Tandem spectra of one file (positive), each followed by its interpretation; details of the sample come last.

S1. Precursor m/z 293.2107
strong (>30%): 71.0495 [C4H7O+] 85.0650 [C5H9O+] 93.0700 [C7H9+] 95.0856 [C7H11+] 99.0441 [C5H7O2+] 105.0700 [C8H9+] 107.0857 [C8H11+] 119.0857 [C9H11+] 123.0805 125.0962 127.1118 [C8H15O+] 132.0809 133.1012 147.1169 [C11H15+] 149.0963 [C10H13O+] 155.1068 [C9H15O2+] 175.1483 [C13H19+] 178.0864 189.1275 [C13H17O+] 193.1588 [C13H21O+] 211.1694 [C13H23O2+] 275.2005 [C18H27O2+] 293.2112 [C18H29O3+ precursor]
medium (5-30%): 81.0701 [C6H9+] 109.1013 [C8H13+] 121.1013 135.1169 [C10H15+] 165.1276 [C11H17O+]
Annotation: The ion is C18H29O3+. Elutes at 3.3 min.

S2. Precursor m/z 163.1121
strong (>30%): 93.0701 [C7H9+] 105.0700 [C8H9+] 107.0857 [C8H11+] 139.9823 145.1013 [C11H13+] 163.1120 [C11H15O+ precursor]
medium (5-30%): 55.0185 [C3H3O+] 56.9653 67.0547 [C5H7+] 79.0545 [C6H7+] 80.9452 81.0702 [C6H9+] 91.0543 [C7H7+] 95.0494 [C6H7O+] 95.0857 [C7H11+] 100.0246 103.0543 [C8H7+] 107.0493 [C7H7O+] 116.9663 117.0701 [C9H9+] 119.0856 [C9H11+] 121.0650 [C8H9O+] 121.1011 131.0490 135.0805 [C9H11O+] 135.1170 [C10H15+] 140.0299 145.0649
Annotation: The ion is C11H15O+. Elutes at 3.4 min.

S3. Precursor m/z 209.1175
strong (>30%): 109.0649 [C7H9O+] 145.1013 [C11H13+] 163.1119 [C11H15O+] 191.1068 [C12H15O2+]
medium (5-30%): 55.0184 [C3H3O+] 71.0495 [C4H7O+] 81.0701 [C6H9+] 83.0493 [C5H7O+] 84.9599 93.0700 [C7H9+] 99.0441 [C5H7O2+] 99.0805 [C6H11O+] 105.0700 [C8H9+] 107.0856 [C8H11+] 109.1012 [C8H13+] 111.0441 [C6H7O2+] 111.0805 [C7H11O+] 119.0856 [C9H11+] 121.1012 123.0805 131.0855 [C10H11+] 133.1012 135.1168 [C10H15+] 147.1169 [C11H15+] 149.0599 [C9H9O2+] 151.1119 [C10H15O+] 153.0910 [C9H13O2+] 209.1170 [C12H17O3+ precursor]
Annotation: The ion is C12H17O3+. Elutes at 3.0 min.

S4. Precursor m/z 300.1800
strong (>30%): 99.0442 [C5H7O2+] 107.0492 [C7H7O+] 265.1434 [C15H21O4+]
medium (5-30%): 81.0701 [C6H9+] 85.0650 [C5H9O+] 93.0700 [C7H9+] 95.0854 [C7H11+] 97.0650 [C6H9O+] 101.0596 [C5H9O2+] 107.0854 [C8H11+] 108.0527 109.0648 [C7H9O+] 119.0856 [C9H11+] 121.0646 [C8H9O+] 121.1012 123.0804 137.0961 [C9H13O+] 139.0754 [C8H11O2+] 163.1122 [C11H15O+] 165.0908 [C10H13O2+] 181.0859 [C10H13O3+] 183.1018 [C10H15O3+] 187.1118 [C13H15O+] 205.1224 [C13H17O2+] 219.1373 [C14H19O2+] 247.1330 [C15H19O3+] 259.0854 283.1516
Annotation: C15H26NO5+; most likely C15H22O5 as [M+NH4]+. No structure assigned. Elutes at 3.2 min.

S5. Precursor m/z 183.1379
strong (>30%): 95.0492 [C6H7O+] 95.0856 [C7H11+] 109.1013 [C8H13+] 113.9638 123.0442 131.9743 137.0540 137.1326 [C10H17+]
medium (5-30%): 57.0704 [C4H9+] 69.0703 [C5H9+] 71.0495 [C4H7O+] 72.0811 81.0701 [C6H9+] 83.0857 [C6H11+] 93.0700 [C7H9+] 97.0649 [C6H9O+] 99.0441 [C5H7O2+] 107.0857 [C8H11+] 119.0857 [C9H11+] 123.0805 125.0598 [C7H9O2+] 137.0961 [C9H13O+] 141.9587 155.0706 159.9694 160.0570 165.0911 183.1378 [C11H19O2+ precursor]
Annotation: C11H19O2+; most likely C11H18O2 as [M+H]+. No structure assigned. Elutes at 3.0 min.

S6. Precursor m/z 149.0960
strong (>30%): 105.0700 [C8H9+] 149.0963 [C10H13O+ precursor]
medium (5-30%): 79.0545 [C6H7+] 91.0543 [C7H7+] 93.0700 [C7H9+] 107.0854 [C8H11+] 121.1013 122.0194 122.0965 131.0856 [C10H11+]
weak (<5%): 55.0184 [C3H3O+] 56.9653 81.0702 [C6H9+] 95.0311 95.0492 [C6H7O+] 99.0033 103.0544 [C8H7+] 105.9630 106.0730 107.0492 [C7H7O+] 107.0733 119.0856 [C9H11+] 120.0812 121.0283 121.0649 [C8H9O+] 126.0621 132.0034 135.0679
Annotation: The ion is C10H13O+. May be an in-source fragment of S1. Elutes at 3.3 min.

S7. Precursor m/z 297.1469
strong (>30%): 107.0493 [C7H7O+] 133.0649 [C9H9O+]
medium (5-30%): 99.0806 [C6H11O+] 105.0700 [C8H9+] 191.1068 [C12H15O2+] 211.0756 [C14H11O2+] 223.0758 [C15H11O2+] 237.0912 [C16H13O2+] 279.1374 [C19H19O2+] 297.1472 [C19H21O3+ precursor]
weak (<5%): 81.0701 [C6H9+] 93.0700 95.0856 [C7H11+] 99.0442 103.0755 [C5H11O2+] 107.0856 121.1012 123.0805 125.0962 133.1009 134.0682 161.1327 [C12H17+] 175.1118 177.0913 [C11H13O2+] 199.0755 251.1067 261.1270 261.1849
Annotation: The ion is C19H21O3+. Elutes at 2.9 min.

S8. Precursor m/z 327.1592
strong (>30%): 59.0497 [C3H7O+] 133.0649 [C9H9O+] 137.0598 [C8H9O2+] 163.0755 [C10H11O2+]
medium (5-30%): 71.0495 [C4H7O+] 81.0701 [C6H9+] 85.0650 [C5H9O+] 93.0700 [C7H9+] 95.0492 [C6H7O+] 95.0857 [C7H11+] 99.0442 [C5H7O2+] 105.0700 [C8H9+] 107.0856 [C8H11+] 109.0649 [C7H9O+] 121.0649 [C8H9O+] 123.0805 125.0962 131.0493 [C9H7O+] 133.1011 135.0804 [C9H11O+] 143.1067 [C8H15O2+] 145.0648 [C10H9O+] 151.0755 [C9H11O2+] 163.1118 [C11H15O+] 209.1537 291.1951 295.1326 [C19H19O3+] 327.1558 [C20H23O4+ precursor]
Annotation: The ion is C20H23O4+. Elutes at 2.9 min.

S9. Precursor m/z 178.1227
strong (>30%): 119.0493 [C8H7O+] 178.1228 [C11H16NO+ precursor]
medium (5-30%): 58.0657 [C3H8N+] 91.0543 [C7H7+]
weak (<5%): 56.9654 59.0734 93.0700 105.0700 119.0855 120.0526 133.1011 144.0254 147.0440 161.0601 163.0392
Annotation: The ion is C11H16NO+. Elutes at 3.5 min.
Ranked candidates for C11H16NO [M]+: (2-formylphenyl)methyl-trimethylazanium, C[N+](C)(C)Cc1ccccc1C=O 16%; trimethyl(phenacyl)azanium, C[N+](C)(C)CC(=O)c1ccccc1 9%; (3-formylphenyl)methyl-trimethylazanium, C[N+](C)(C)Cc1cccc(C=O)c1 6%; none of these 69%

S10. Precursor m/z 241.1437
strong (>30%): 95.0856 [C7H11+] 99.0442 [C5H7O2+] 101.0598 [C5H9O2+] 121.1013 125.0962 129.0547 [C6H9O3+] 137.0962 [C9H13O+] 139.1118 [C9H15O+] 163.1119 [C11H15O+] 181.1225 [C11H17O2+]
medium (5-30%): 71.0495 [C4H7O+] 81.0701 [C6H9+] 83.0494 [C5H7O+] 93.0700 [C7H9+] 97.0650 [C6H9O+] 107.0857 [C8H11+] 109.1013 [C8H13+] 119.0856 [C9H11+] 123.0805 123.1169 [C9H15+] 135.1168 [C10H15+] 145.1014 [C11H13+] 165.0912 [C10H13O2+] 183.1018 [C10H15O3+] 205.1225 [C13H17O2+] 223.1335 [C13H19O3+] 223.1687 241.1433 [C13H21O4+ precursor]
Annotation: The ion is C13H21O4+. Elutes at 2.9 min.

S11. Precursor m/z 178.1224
strong (>30%): 119.0492 [C8H7O+] 178.1228 [C11H16NO+ precursor]
medium (5-30%): 58.0657 [C3H8N+] 91.0543 [C7H7+]
weak (<5%): 55.0184 56.9654 59.0734 88.0219 93.0699 95.0492 105.0701 [C8H9+] 107.0858 119.0858 120.0525 121.0649 121.1012 131.0858 133.0651 133.1011 135.0805 144.0622 147.0440 149.0237 151.1119 159.1169 161.0599 161.0959
Annotation: The ion is C11H16NO+. Elutes at 3.0 min.
Ranked candidates for C11H16NO [M]+: (2-formylphenyl)methyl-trimethylazanium, C[N+](C)(C)Cc1ccccc1C=O 16%; trimethyl(phenacyl)azanium, C[N+](C)(C)CC(=O)c1ccccc1 9%; (3-formylphenyl)methyl-trimethylazanium, C[N+](C)(C)Cc1cccc(C=O)c1 6%; none of these 69%

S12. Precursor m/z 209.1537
strong (>30%): 93.0700 [C7H9+] 99.0441 [C5H7O2+] 99.0805 [C6H11O+] 109.1013 [C8H13+] 127.0754 [C7H11O2+] 133.1012 153.0911 [C9H13O2+]
medium (5-30%): 71.0495 [C4H7O+] 81.0701 [C6H9+] 83.0493 [C5H7O+] 84.9599 105.0700 [C8H9+] 107.0856 [C8H11+] 109.0649 [C7H9O+] 111.0805 [C7H11O+] 121.1013 123.0805 131.0856 [C10H11+] 135.0805 [C9H11O+] 145.1012 [C11H13+] 147.1169 [C11H15+] 149.1326 [C11H17+] 151.1119 [C10H15O+] 165.1276 [C11H17O+] 173.1327 [C13H17+] 191.1067 191.1430 [C13H19O+] 209.1536 [C13H21O2+ precursor]
Annotation: The ion is C13H21O2+. Elutes at 3.1 min.

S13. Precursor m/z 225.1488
strong (>30%): 99.0442 [C5H7O2+] 111.0806 [C7H11O+] 149.0963 [C10H13O+] 207.1383 [C13H19O2+] 225.1488 [C13H21O3+ precursor]
medium (5-30%): 71.0495 [C4H7O+] 81.0701 [C6H9+] 84.9599 93.0698 [C7H9+] 95.0493 [C6H7O+] 95.0856 [C7H11+] 107.0856 [C8H11+] 109.0649 [C7H9O+] 109.1015 [C8H13+] 119.0856 [C9H11+] 121.1014 123.0805 127.0755 [C7H11O2+] 137.0962 [C9H13O+] 139.0754 [C8H11O2+] 147.1172 [C11H15+] 161.1328 [C12H17+] 162.0077 179.1431 [C12H19O+] 184.0936 189.1275 [C13H17O+] 191.1068 [C12H15O2+] 193.0987
Annotation: The ion is C13H21O3+. Elutes at 3.1 min.

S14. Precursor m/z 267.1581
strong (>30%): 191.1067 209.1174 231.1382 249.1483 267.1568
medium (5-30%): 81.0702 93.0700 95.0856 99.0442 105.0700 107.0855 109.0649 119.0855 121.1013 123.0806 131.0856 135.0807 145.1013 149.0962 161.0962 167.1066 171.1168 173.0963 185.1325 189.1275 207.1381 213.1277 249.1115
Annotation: Unassigned. Elutes at 3.0 min.

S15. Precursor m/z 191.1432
strong (>30%): 133.1013
medium (5-30%): 107.0856 [C8H11+] 109.1013 [C8H13+] 121.1012 137.0962 [C9H13O+] 149.1327 [C11H17+] 173.1326 [C13H17+] 191.1430 [C13H19O+ precursor]
weak (<5%): 69.0339 69.0703 81.0701 93.0700 105.0700 105.9631 119.0855 131.0857 [C10H11+] 134.1046 135.0806 145.1012 147.1170
Annotation: The ion is C13H19O+. Elutes at 3.2 min.
Ranked candidates: CC1=CC(=O)CC(C)(C)C1C=CC(C)O as [M+H-H2O]+ 5%; 4-(2,6,6-Trimethylcyclohexa-1,3-dienyl)but-3-en-2-one, CC(=O)C=CC1=C(C)C=CCC1(C)C as [M+H]+ 5%; CC(=O)C=CC1C(C)=CCC(O)C1(C)C as [M+H-H2O]+ 4%; Megastigmatrienone, C=CC=CC1C(C)=CC(=O)CC1(C)C as [M+H]+ 3%; none of these 83%

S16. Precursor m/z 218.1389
strong (>30%): 113.0962 [C7H13O+] 141.0911 [C8H13O2+]
medium (5-30%): 81.0701 [C6H9+] 95.0856 [C7H11+] 123.0805 201.1122 [C10H17O4+]
weak (<5%): 85.0286 [C4H5O2+] 94.0287 99.0442 [C5H7O2+] 99.0804 105.0700 109.0648 142.0943 159.1169 172.9526
Annotation: The ion is C10H20NO4+. Elutes at 3.0 min.

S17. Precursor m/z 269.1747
strong (>30%): 71.0496 [C4H7O+] 81.0701 [C6H9+] 93.0700 [C7H9+] 95.0857 [C7H11+] 99.0806 [C6H11O+] 101.0599 [C5H9O2+] 105.0699 [C8H9+] 107.0857 [C8H11+] 111.0806 [C7H11O+] 123.1169 [C9H15+] 127.0755 [C7H11O2+] 127.1118 [C8H15O+] 133.1012 147.1170 [C11H15+] 165.1276 [C11H17O+] 173.1326 [C13H17+] 197.1326 [C15H17+] 215.1432 [C15H19O+] 233.1538 [C15H21O2+] 251.1641 [C15H23O3+] 251.2008
medium (5-30%): 59.0496 [C3H7O+] 85.0650 [C5H9O+] 109.1014 [C8H13+] 119.0858 [C9H11+] 121.1013 135.1169 [C10H15+] 155.1066 [C9H15O2+]
Annotation: The ion is C15H25O4+. Elutes at 3.5 min.

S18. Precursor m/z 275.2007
strong (>30%): 93.0700 [C7H9+] 95.0857 [C7H11+] 99.0442 [C5H7O2+] 107.0857 [C8H11+] 109.1014 [C8H13+] 119.0857 [C9H11+] 123.0806 125.0963 133.1014 135.0805 [C9H11O+] 135.1168 [C10H15+] 147.1170 [C11H15+] 149.0963 [C10H13O+] 275.2006 [C18H27O2+ precursor]
medium (5-30%): 69.0703 [C5H9+] 71.0496 [C4H7O+] 81.0702 [C6H9+] 85.0651 [C5H9O+] 105.0701 [C8H9+] 109.0650 [C7H9O+] 121.1014 137.0964 [C9H13O+] 145.1014 [C11H13+] 159.1169 [C12H15+] 175.1486 [C13H19+] 199.1483 [C15H19+] 232.1815 [C16H24O+•] 257.1902 [C18H25O+]
Annotation: The ion is C18H27O2+. Elutes at 3.0 min.

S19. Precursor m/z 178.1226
strong (>30%): 119.0493 [C8H7O+] 178.1228 [C11H16NO+ precursor]
medium (5-30%): 58.0657 [C3H8N+] 91.0543 [C7H7+]
weak (<5%): 59.0735 93.0701 105.0337 [C7H5O+] 105.0702 107.0856 119.0855 120.0526 133.1011 147.0441 161.0595
Annotation: The ion is C11H16NO+. Elutes at 3.3 min.
Ranked candidates for C11H16NO [M]+: (3-formylphenyl)methyl-trimethylazanium, C[N+](C)(C)Cc1cccc(C=O)c1 30%; (2-formylphenyl)methyl-trimethylazanium, C[N+](C)(C)Cc1ccccc1C=O 27%; trimethyl(phenacyl)azanium, C[N+](C)(C)CC(=O)c1ccccc1 16%; (4-formylphenyl)methyl-trimethylazanium, C[N+](C)(C)Cc1ccc(C=O)cc1 4%; none of these 23%

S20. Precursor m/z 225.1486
strong (>30%): 71.0495 [C4H7O+] 81.0701 [C6H9+] 85.0650 [C5H9O+] 95.0856 [C7H11+] 99.0441 [C5H7O2+] 107.0856 [C8H11+] 109.0649 [C7H9O+] 121.1012 123.0805 149.0963 [C10H13O+] 155.1068 [C9H15O2+] 184.0932 193.0984 207.1380 [C13H19O2+] 225.1485 [C13H21O3+ precursor]
medium (5-30%): 84.9599 93.0699 [C7H9+] 105.0701 [C8H9+] 119.0856 [C9H11+] 125.0962 133.1012 137.0960 [C9H13O+] 143.0544 147.1171 [C11H15+] 152.0597 162.0075 165.1277 [C11H17O+] 179.1068 [C11H15O2+]
Annotation: The ion is C13H21O3+. Elutes at 3.3 min.

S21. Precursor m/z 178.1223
strong (>30%): 119.0493 [C8H7O+] 178.1228 [C11H16NO+ precursor]
medium (5-30%): 58.0657 [C3H8N+] 91.0543 [C7H7+]
weak (<5%): 55.0185 56.9654 59.0735 81.0701 88.0216 93.0700 [C7H9+] 95.0493 95.0855 [C7H11+] 105.0701 [C8H9+] 107.0493 [C7H7O+] 107.0855 [C8H11+] 109.0648 119.0857 [C9H11+] 120.0523 121.0648 121.1012 131.0856 133.1012 135.1168 147.0440 159.1170 161.0598
Annotation: The ion is C11H16NO+. Elutes at 3.1 min.
Ranked candidates for C11H16NO [M]+: (2-formylphenyl)methyl-trimethylazanium, C[N+](C)(C)Cc1ccccc1C=O 16%; trimethyl(phenacyl)azanium, C[N+](C)(C)CC(=O)c1ccccc1 9%; (3-formylphenyl)methyl-trimethylazanium, C[N+](C)(C)Cc1cccc(C=O)c1 6%; none of these 69%

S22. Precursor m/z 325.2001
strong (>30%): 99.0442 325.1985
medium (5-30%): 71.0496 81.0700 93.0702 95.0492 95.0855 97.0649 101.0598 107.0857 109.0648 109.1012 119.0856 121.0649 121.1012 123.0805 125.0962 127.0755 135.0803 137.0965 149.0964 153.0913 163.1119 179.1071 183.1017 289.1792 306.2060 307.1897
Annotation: No annotation. Elutes at 3.1 min.

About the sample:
Organism: Homo sapiens
Acquired on: Q Exactive
Material: vagina
Method: C18 positive ESI, Q Exactive
Clinical group: healthy
Extract: ethanol-water (9:1)
Data set: Amerindians UrbanizationGradient
